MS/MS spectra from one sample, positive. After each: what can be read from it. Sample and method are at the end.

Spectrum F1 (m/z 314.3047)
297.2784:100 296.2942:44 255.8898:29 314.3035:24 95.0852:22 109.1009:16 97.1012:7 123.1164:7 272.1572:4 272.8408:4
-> C19H39NO2, [M+H]+: Heptadecanoyl Ethanolamide or an isomer (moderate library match). CCCCCCCCCCCCCCCCC(=O)NCCO Branching and double-bond position are not determined by this spectrum. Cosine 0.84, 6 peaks. RT = 1514 s.
Peak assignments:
  95.0852: C7H11+
  97.1012: C7H13+
  109.1009: C8H13+
  123.1164: C9H15+
  296.2942: C19H38NO+ (loss of H2O)
  297.2784: C19H37O2+ (loss of NH3)
  314.3035: C19H40NO2+ precursor

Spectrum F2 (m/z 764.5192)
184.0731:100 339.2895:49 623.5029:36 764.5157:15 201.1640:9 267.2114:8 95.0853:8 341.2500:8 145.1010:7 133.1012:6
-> Composition C43H75NO8P+; not identified further. Likely class: Glycerophospholipids. RT = 2366 s.
Peak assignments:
  95.0853: C7H11+
  133.1012: C10H13+
  145.1010: C11H13+
  184.0731: C5H15NO4P+
  201.1640: C15H21+
  267.2114: C20H27+
  339.2895: C21H39O3+
  623.5029: C41H67O4+
  764.5157: C43H75NO8P+ precursor

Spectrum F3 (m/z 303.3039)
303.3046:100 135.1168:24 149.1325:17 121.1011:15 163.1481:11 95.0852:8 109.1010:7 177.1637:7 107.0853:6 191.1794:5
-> Composition C22H39+; not identified further. RT = 2247 s.
Chance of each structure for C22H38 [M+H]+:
  CCC=CCC=CCC=CCC=CCCCCCCCCC (in silico) 0.11
  something else 0.89
Peak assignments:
  95.0852: C7H11+
  107.0853: C8H11+
  109.1010: C8H13+
  121.1011: C9H13+
  135.1168: C10H15+
  149.1325: C11H17+
  163.1481: C12H19+
  177.1637: C13H21+
  191.1794: C14H23+
  303.3046: C22H39+ precursor

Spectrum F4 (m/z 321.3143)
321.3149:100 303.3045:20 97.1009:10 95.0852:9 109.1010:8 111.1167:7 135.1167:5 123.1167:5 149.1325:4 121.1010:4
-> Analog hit: Lactobacillic acid | CCCCCCC1CC1CCCCCCCCCC(=O)O | [M+H-H2O]+ | delta +42.0470 | +C3H6. That gives C22H41O+. RT = 2235 s.
Peak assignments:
  95.0852: C7H11+
  97.1009: C7H13+
  109.1010: C8H13+
  111.1167: C8H15+
  121.1010: C9H13+
  123.1167: C9H15+
  135.1167: C10H15+
  149.1325: C11H17+
  303.3045: C22H39+ (loss of H2O)
  321.3149: C22H41O+ precursor

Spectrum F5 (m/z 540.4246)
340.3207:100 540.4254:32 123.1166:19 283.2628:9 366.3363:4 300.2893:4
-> Composition C31H58NO6+; not identified further. Likely class: Fatty Acyls. RT = 2027 s.
Peak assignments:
  123.1166: C9H15+
  283.2628: C18H35O2+
  300.2893: C18H38NO2+
  340.3207: C21H42NO2+
  366.3363: C23H44NO2+
  540.4254: C31H58NO6+ precursor

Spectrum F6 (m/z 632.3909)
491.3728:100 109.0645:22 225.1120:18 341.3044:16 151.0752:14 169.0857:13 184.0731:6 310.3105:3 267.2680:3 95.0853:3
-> Composition C32H59NO9P+; not identified further. Likely class: Glycerophospholipids. RT = 1519 s.
Peak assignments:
  109.0645: C7H9O+
  151.0752: C9H11O2+
  169.0857: C9H13O3+
  184.0731: C5H15NO4P+
  225.1120: C12H17O4+
  341.3044: C21H41O3+
  491.3728: C30H51O5+

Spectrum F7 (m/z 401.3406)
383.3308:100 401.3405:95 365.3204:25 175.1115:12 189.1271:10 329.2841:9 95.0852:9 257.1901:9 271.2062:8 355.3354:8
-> Composition C27H45O2+; not identified further. Likely class: Steroids and steroid derivatives. RT = 2068 s.
Peak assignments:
  95.0852: C7H11+
  175.1115: C12H15O+
  189.1271: C13H17O+
  257.1901: C18H25O+
  271.2062: C19H27O+
  329.2841: C23H37O+ (loss of C4H8O)
  355.3354: C26H43+ (loss of CH2O2)
  365.3204: C27H41+ (loss of 2 H2O)
  383.3308: C27H43O+ (loss of H2O)
  401.3405: C27H45O2+ precursor

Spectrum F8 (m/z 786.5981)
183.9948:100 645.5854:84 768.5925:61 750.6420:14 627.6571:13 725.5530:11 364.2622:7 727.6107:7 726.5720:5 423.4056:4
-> Lipid: PE 39:2 (C44H84NO8P, [M+H]+). RT = 1574 s.
Peak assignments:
  768.5925: C44H83NO7P+ (loss of H2O)

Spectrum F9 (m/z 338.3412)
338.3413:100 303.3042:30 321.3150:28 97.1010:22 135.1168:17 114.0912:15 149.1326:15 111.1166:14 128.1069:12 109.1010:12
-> C22H44NO+; most likely C22H43NO as [M+H]+. No structure assigned. Likely class: Fatty Acyls. RT = 2364 s.
Peak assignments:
  97.1010: C7H13+
  109.1010: C8H13+
  111.1166: C8H15+
  114.0912: C6H12NO+
  128.1069: C7H14NO+
  135.1168: C10H15+
  149.1326: C11H17+
  303.3042: C22H39+ (loss of H2O + NH3)
  321.3150: C22H41O+ (loss of NH3)
  338.3413: C22H44NO+ precursor

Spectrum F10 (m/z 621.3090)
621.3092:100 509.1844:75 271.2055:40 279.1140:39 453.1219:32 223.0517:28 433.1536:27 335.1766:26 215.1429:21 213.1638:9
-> C33H51O7P2+; most likely C33H50O7P2 as [M+H]+. No structure assigned. Likely class: Benzene and substituted derivatives. RT = 2194 s.
Chance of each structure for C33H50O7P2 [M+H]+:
  CC(C)(C)c1ccc(OP2OCC3(CO2)COP(=O)(Oc2ccc(C(C)(C)C)cc2C(C)(C)C)OC3)c(C(C)(C)C)c1 0.30
  CC(C)(C)c1ccc(OP2(=O)OCC3(CO2)COP(=O)(c2ccc(C(C)(C)C)cc2C(C)(C)C)OC3)c(C(C)(C)C)c1 (in silico) 0.04
  something else 0.66
Peak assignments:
  213.1638: C16H21+
  215.1429: C15H19O+
  223.0517: C11H12O3P+
  271.2055: C19H27O+
  279.1140: C15H20O3P+
  335.1766: C19H28O3P+
  433.1536: C19H31O7P2+
  453.1219: C21H27O7P2+
  509.1844: C25H35O7P2+
  621.3092: C33H51O7P2+ precursor

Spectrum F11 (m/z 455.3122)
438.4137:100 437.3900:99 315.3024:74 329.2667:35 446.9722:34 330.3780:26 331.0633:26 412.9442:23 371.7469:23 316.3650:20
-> No confident match or formula. RT = 2434 s

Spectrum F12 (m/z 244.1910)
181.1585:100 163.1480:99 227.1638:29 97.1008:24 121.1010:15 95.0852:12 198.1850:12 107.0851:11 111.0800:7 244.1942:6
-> Composition C13H26NO3+; not identified further. RT = 1674 s.
Peak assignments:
  95.0852: C7H11+
  97.1008: C7H13+
  107.0851: C8H11+
  111.0800: C7H11O+
  121.1010: C9H13+
  163.1480: C12H19+ (loss of CH7NO3)
  181.1585: C12H21O+ (loss of CH5NO2)
  198.1850: C12H24NO+ (loss of CH2O2)
  227.1638: C13H23O3+ (loss of NH3)

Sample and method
Source: Papio anubis
Instrument: LTQ Orbitrap Velos (Thermo Scientific)
Study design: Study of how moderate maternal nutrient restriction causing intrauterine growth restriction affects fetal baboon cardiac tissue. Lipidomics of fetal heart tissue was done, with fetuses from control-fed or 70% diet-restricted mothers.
Run details: material: fetal cardiac tissue
Study: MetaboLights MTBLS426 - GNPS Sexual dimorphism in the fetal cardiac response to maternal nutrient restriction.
Keywords: Papio anubis
